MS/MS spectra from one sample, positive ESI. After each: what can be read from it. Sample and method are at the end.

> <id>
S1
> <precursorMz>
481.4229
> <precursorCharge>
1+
57.0704 : 1000 (C4H9+)
67.0547 : 271 (C5H7+)
69.0703 : 319 (C5H9+)
71.0859 : 825 (C5H11+)
81.0701 : 598 (C6H9+)
83.0857 : 511 (C6H11+)
85.1013 : 514 (C6H13+)
95.0856 : 810 (C7H11+)
97.1012 : 580 (C7H13+)
109.1010 : 778 (C8H13+)
111.1167 : 169 (C8H15+)
123.1164 : 499
211.2046 : 168 (C14H27O+)
481.4233 : 438 (C30H57O4+ precursor)
ID: Composition C30H57O4+; not identified further. Likely class: Glycerolipids. Observed at 1472 s.

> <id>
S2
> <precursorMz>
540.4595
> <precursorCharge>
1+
76.0396 : 1000 (C2H6NO2+)
81.0701 : 72 (C6H9+)
83.0856 : 84 (C6H11+)
89.0598 : 139
97.1010 : 109 (C7H13+)
121.1006 : 134 (C9H13+)
123.1165 : 71
133.0850 : 86
135.1163 : 138 (C10H15+)
219.2095 : 102 (C16H27+)
223.2044 : 72 (C15H27O+)
237.2200 : 184 (C16H29O+)
298.2362 : 104 (C17H32NO3+)
312.2520 : 235 (C18H34NO3+)
ID: Composition C32H62NO5+; not identified further. Likely class: Carboxylic acids and derivatives. Observed at 1471 s.

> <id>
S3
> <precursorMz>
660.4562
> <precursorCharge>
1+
67.0546 : 125 (C5H7+)
69.0702 : 153 (C5H9+)
81.0702 : 242 (C6H9+)
83.0857 : 233 (C6H11+)
95.0856 : 188 (C7H11+)
97.1013 : 152 (C7H13+)
109.1011 : 163 (C8H13+)
121.1010 : 189 (C9H13+)
123.1167 : 157
135.1162 : 172 (C10H15+)
149.1322 : 103 (C11H17+)
184.0724 : 237 (C5H15NO4P+)
223.2043 : 185 (C15H27O+)
519.4390 : 1000 (C33H59O4+)
ID: Composition C35H67NO8P+; not identified further. Likely class: Glycerophospholipids. Observed at 1465 s.

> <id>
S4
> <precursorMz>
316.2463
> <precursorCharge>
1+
69.0702 : 76 (C5H9+)
76.0396 : 1000 (C2H6NO2+)
81.0702 : 53 (C6H9+)
83.0856 : 115 (C6H11+)
95.0856 : 70 (C7H11+)
97.1012 : 83 (C7H13+)
109.1010 : 93 (C8H13+)
111.1167 : 45 (C8H15+)
121.1009 : 85 (C9H13+)
123.1164 : 63
135.1163 : 90 (C10H15+)
149.1316 : 115 (C11H17+)
205.1945 : 76 (C15H25+)
298.2360 : 62 (C17H32NO3+ loss of H2O)
ID: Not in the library, but it fragments like 3-hydroxytetradecanoyl glycine (CCCCCCCCCCCC(O)CC(=O)NCC(=O)O) offset by +14.0157 = +CH2. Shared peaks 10, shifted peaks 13. That gives C17H33NO4 ([M+H]+). Probably one more CH2 (methylated form or homolog); the site is not known. Observed at 1481 s.

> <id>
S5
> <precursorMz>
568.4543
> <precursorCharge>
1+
62.0606 : 28
81.0701 : 56 (C6H9+)
90.0551 : 23
102.0910 : 63 (C5H12NO+)
123.1165 : 325
311.2930 : 184 (C20H39O2+)
328.3193 : 25
368.3507 : 1000 (C23H46NO2+)
394.3670 : 57 (C25H48NO2+)
568.4573 : 66 (C33H62NO6+ precursor)
ID: Composition C33H62NO6+; not identified further. Likely class: Fatty Acyls. Observed at 1389 s.

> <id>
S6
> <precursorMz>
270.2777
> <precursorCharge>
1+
57.0704 : 131 (C4H9+)
71.0858 : 134 (C5H11+)
136.0428 : 12
158.1533 : 342 (C9H20NO+)
158.1890 : 13
192.0367 : 11
270.2778 : 1000 (C17H36NO+ precursor)
ID: Composition C17H36NO+; not identified further. Observed at 1478 s.

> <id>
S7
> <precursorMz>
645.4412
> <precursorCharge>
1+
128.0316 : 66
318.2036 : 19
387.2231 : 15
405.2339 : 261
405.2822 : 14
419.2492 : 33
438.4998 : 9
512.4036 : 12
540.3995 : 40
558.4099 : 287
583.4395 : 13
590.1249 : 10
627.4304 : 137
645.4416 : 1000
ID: Unassigned. Observed at 1397 s.

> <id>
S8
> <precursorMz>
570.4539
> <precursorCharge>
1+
57.0702 : 37
67.9048 : 28
71.0857 : 38
76.0394 : 161
89.0598 : 1000 (C4H9O2+)
106.9356 : 29
133.0853 : 716 (C6H13O3+)
177.1114 : 187 (C8H17O4+)
294.2781 : 71 (C19H36NO+)
312.2511 : 37
312.2870 : 33
514.3466 : 40
552.4981 : 48
ID: Ion C29H64NO9+, likely [M+NH4]+ of C29H60O9; structure open. Likely class: Organooxygen compounds. Observed at 1386 s.
Possible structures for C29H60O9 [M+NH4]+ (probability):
- CCCCCCCCCCCC(C)OCCOCCOCCOCCOCCOCCOCCOCCO, p=0.26
- CCCCCCCCCCCCCOCCOCCOCCOCCOCCOCCOCCOCCO, p=0.14
- CCCCCCCCCCC(CC)OCCOCCOCCOCCOCCOCCOCCOCCO (in silico), p=0.04
- CCCCCCC(CCCCCC)OCCOCCOCCOCCOCCOCCOCCOCCO (in silico), p=0.03
- something else, p=0.53

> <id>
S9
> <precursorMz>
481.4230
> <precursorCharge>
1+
57.0704 : 1000 (C4H9+)
67.0546 : 315 (C5H7+)
69.0702 : 363 (C5H9+)
71.0859 : 876 (C5H11+)
81.0701 : 622 (C6H9+)
83.0857 : 564 (C6H11+)
85.1013 : 574 (C6H13+)
95.0856 : 958 (C7H11+)
97.1012 : 649 (C7H13+)
109.1010 : 831 (C8H13+)
111.1166 : 203 (C8H15+)
123.1165 : 576
211.2049 : 177 (C14H27O+)
481.4231 : 469 (C30H57O4+ precursor)
ID: Composition C30H57O4+; not identified further. Likely class: Glycerolipids. Observed at 1449 s.

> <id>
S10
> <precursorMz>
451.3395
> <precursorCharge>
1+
55.0547 : 69 (C4H7+)
67.0546 : 214 (C5H7+)
69.0701 : 125 (C5H9+)
81.0700 : 193 (C6H9+)
83.0858 : 129 (C6H11+)
93.0700 : 71 (C7H9+)
95.0856 : 1000 (C7H11+)
97.1011 : 88 (C7H13+)
109.1010 : 234 (C8H13+)
121.1007 : 112 (C9H13+)
123.1166 : 65
135.1163 : 114 (C10H15+)
159.1011 : 73 (C8H15O3+)
451.3402 : 109 (C27H47O5+ precursor)
ID: Composition C27H47O5+; not identified further. Observed at 1420 s.

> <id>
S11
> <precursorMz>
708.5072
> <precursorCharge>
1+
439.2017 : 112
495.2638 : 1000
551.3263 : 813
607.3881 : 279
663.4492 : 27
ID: No confident match or formula. Observed at 1457 s.

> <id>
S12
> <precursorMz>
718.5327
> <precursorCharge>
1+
57.0705 : 109 (C4H9+)
67.0546 : 60 (C5H7+)
69.0700 : 74 (C5H9+)
71.0858 : 123 (C5H11+)
81.0701 : 151 (C6H9+)
83.0856 : 145 (C6H11+)
85.1014 : 75 (C6H13+)
95.0856 : 181 (C7H11+)
97.1012 : 83 (C7H13+)
109.1010 : 135 (C8H13+)
121.1010 : 62 (C9H13+)
123.1163 : 62
184.0725 : 1000 (C5H15NO4P+)
577.5156 : 653
ID: Composition C39H77NO8P+; not identified further. Likely class: Glycerophospholipids. Observed at 1444 s.

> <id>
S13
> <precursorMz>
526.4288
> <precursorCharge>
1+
74.0969 : 31
89.0598 : 1000
96.9134 : 25
133.0854 : 786
177.1118 : 157
216.1630 : 32
327.2002 : 55 (C14H31O8+)
ID: Ion C27H60NO8+, likely [M+NH4]+ of C27H56O8; structure open. Likely class: Organooxygen compounds. Observed at 1392 s.
Possible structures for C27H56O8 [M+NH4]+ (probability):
- CCCCCCCCCCCCCOCCOCCOCCOCCOCCOCCOCCO, p=0.19
- CCCCCCCCCCCC(C)OCCOCCOCCOCCOCCOCCOCCO (in silico), p=0.10
- something else, p=0.71

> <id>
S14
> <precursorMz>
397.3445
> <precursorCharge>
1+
57.0704 : 276 (C4H9+)
67.0546 : 84 (C5H7+)
81.0701 : 198 (C6H9+)
83.0857 : 99 (C6H11+)
95.0855 : 113 (C7H11+)
99.0440 : 78
109.1010 : 191 (C8H13+)
121.1014 : 60 (C9H13+)
123.1166 : 73
159.1173 : 74 (C12H15+)
173.1319 : 108 (C13H17+)
315.2666 : 97 (C22H35O+ loss of C6H10)
379.3352 : 371 (C28H43+ loss of H2O)
397.3448 : 1000 (C28H45O+ precursor)
ID: Composition C28H45O+; not identified further. Likely class: Steroids and steroid derivatives. Observed at 1443 s.

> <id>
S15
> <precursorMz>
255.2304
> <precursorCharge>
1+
55.0549 : 185 (C4H7+)
57.0703 : 350 (C4H9+)
69.0702 : 1000 (C5H9+)
71.0858 : 192 (C5H11+)
81.0700 : 73 (C6H9+)
83.0856 : 545 (C6H11+)
85.1013 : 87 (C6H13+)
97.1011 : 677 (C7H13+)
98.9841 : 884
111.1166 : 526 (C8H15+)
125.1320 : 209 (C9H17+)
135.1163 : 63 (C10H15+)
139.1474 : 70 (C10H19+)
209.2259 : 93 (C15H29+ loss of CH2O2)
ID: Composition C16H31O2+; not identified further. Observed at 1394 s.

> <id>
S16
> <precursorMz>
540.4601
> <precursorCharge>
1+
76.0396 : 1000 (C2H6NO2+)
81.0701 : 80 (C6H9+)
83.0857 : 125 (C6H11+)
89.0599 : 81
97.1012 : 115 (C7H13+)
121.1008 : 122 (C9H13+)
123.1165 : 76
135.1162 : 108 (C10H15+)
219.2101 : 113 (C16H27+)
223.2053 : 83 (C15H27O+)
237.2202 : 177 (C16H29O+)
298.2365 : 108 (C17H32NO3+)
312.2521 : 212 (C18H34NO3+)
312.2889 : 125 (C19H38NO2+)
ID: Composition C32H62NO5+; not identified further. Likely class: Carboxylic acids and derivatives. Observed at 1492 s.

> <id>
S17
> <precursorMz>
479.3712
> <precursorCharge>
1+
55.0548 : 198 (C4H7+)
67.0547 : 596 (C5H7+)
69.0702 : 309 (C5H9+)
71.0495 : 186 (C4H7O+)
81.0701 : 1000 (C6H9+)
83.0858 : 335 (C6H11+)
95.0855 : 404 (C7H11+)
97.1013 : 183 (C7H13+)
109.1010 : 589 (C8H13+)
121.1010 : 241 (C9H13+)
123.1168 : 385
133.1007 : 166 (C10H13+)
135.1165 : 198 (C10H15+)
479.3693 : 221 (C29H51O5+ precursor)
ID: Composition C29H51O5+; not identified further. Observed at 1411 s.

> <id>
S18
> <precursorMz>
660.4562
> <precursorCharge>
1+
67.0546 : 131 (C5H7+)
69.0702 : 150 (C5H9+)
81.0701 : 198 (C6H9+)
83.0857 : 208 (C6H11+)
95.0856 : 176 (C7H11+)
97.1012 : 145 (C7H13+)
109.1010 : 190 (C8H13+)
121.1008 : 218 (C9H13+)
123.1165 : 151
135.1164 : 188 (C10H15+)
149.1317 : 89 (C11H17+)
184.0727 : 125 (C5H15NO4P+)
223.2048 : 188 (C15H27O+)
519.4388 : 1000 (C33H59O4+)
ID: Composition C35H67NO8P+; not identified further. Likely class: Glycerophospholipids. Observed at 1430 s.

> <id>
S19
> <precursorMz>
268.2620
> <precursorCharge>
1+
57.0704 : 416 (C4H9+)
69.0702 : 465 (C5H9+)
71.0860 : 333 (C5H11+)
81.0699 : 373 (C6H9+)
83.0857 : 817 (C6H11+)
95.0857 : 449 (C7H11+)
97.1012 : 727 (C7H13+)
114.0911 : 368 (C6H12NO+)
121.1009 : 290 (C9H13+)
135.1163 : 380 (C10H15+)
149.1322 : 388
233.2251 : 500 (C17H29+ loss of H2O + NH3)
251.2359 : 282 (C17H31O+ loss of NH3)
268.2621 : 1000 (C17H34NO+ precursor)
ID: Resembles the [M+H]+ spectrum of FA 18:1 amide (m/z 282.2791); the precursor differs by -CH2. (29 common, 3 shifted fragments) Formula C17H33NO, [M+H]+. Most simply one CH2 fewer (demethylated form or lower homolog), position undetermined. Observed at 1410 s.

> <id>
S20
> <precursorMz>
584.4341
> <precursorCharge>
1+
57.0704 : 34
69.0702 : 43 (C5H9+)
73.0288 : 658 (C3H5O2+)
76.0397 : 271
81.0699 : 32
83.0857 : 48 (C6H11+)
89.0598 : 1000 (C4H9O2+)
95.0858 : 51 (C7H11+)
97.1014 : 35
115.0864 : 42
133.0852 : 767 (C6H13O3+)
177.1119 : 122 (C8H17O4+)
221.1387 : 34
334.2402 : 65
ID: Composition C29H62NO10+; not identified further. Observed at 1403 s.

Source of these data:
Organism or sample type: Rhodococcus fascians
Instrument: Q Exactive Plus
Preparation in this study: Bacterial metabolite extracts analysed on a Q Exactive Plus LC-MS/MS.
Setting: Wadden Sea isolate
Material: bacterial metabolite extract
Data set: microbeMASST submission MPI Bremen
MassIVE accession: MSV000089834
